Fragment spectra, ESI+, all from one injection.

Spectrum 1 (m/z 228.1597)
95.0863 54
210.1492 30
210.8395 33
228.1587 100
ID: Main product ions: 210.1492 C12H20NO2+, 95.0863 C7H11+. Composition C12H22NO3+; not identified further. (p = 0.97). RT = 0.1 min

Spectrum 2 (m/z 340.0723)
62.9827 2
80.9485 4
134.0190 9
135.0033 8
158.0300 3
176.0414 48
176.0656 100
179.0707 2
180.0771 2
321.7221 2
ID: Fragments: 135.0033 C3H4FN2OS+, 134.0190 C3H5FN3S+. Formula only (level 4): C15H12F3N3OS, [M+H]+. RT = 0.3 min

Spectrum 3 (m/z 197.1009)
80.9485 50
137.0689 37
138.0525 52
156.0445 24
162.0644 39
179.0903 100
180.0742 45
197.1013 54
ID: Main product ions: 180.0742 C6H11N3NaO2+, 179.0903 C6H12N4NaO+, 138.0525 C5H9NNaO2+. Neutral formula C6H14N4O2 ([M+Na]+); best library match Arginine, SMILES N=C(N)NCCCC(N)C(=O)O. (Organic acids and derivatives > Carboxylic acids and derivatives). RT = 0.5 min

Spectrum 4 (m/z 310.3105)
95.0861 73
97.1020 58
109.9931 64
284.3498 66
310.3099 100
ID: Fragments: 97.1020 C7H13+, 95.0861 C7H11+. Composition C20H40NO+; not identified further. (p = 0.93). RT = 2.4 min

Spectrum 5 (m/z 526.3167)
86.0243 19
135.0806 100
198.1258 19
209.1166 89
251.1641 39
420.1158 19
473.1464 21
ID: Main product ions: 209.1166 C12H17O3+, 135.0806 C9H11O+. C31H44NO6+; most likely C31H40O6 as [M+NH4]+. No structure assigned. Likely class: Benzene and substituted derivatives. (p = 0.93). RT = 4.5 min

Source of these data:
Organism: Homo sapiens
Instrument: Thermo Scientific Q Exactive Orbitrap
Clinical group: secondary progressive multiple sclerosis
Material: cerebrospinal fluid
Method: lipidomics positive mode
Treatment: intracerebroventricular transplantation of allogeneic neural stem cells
Time: run-in start (before transplantation)
Sample metadata: time group: START
Dataset: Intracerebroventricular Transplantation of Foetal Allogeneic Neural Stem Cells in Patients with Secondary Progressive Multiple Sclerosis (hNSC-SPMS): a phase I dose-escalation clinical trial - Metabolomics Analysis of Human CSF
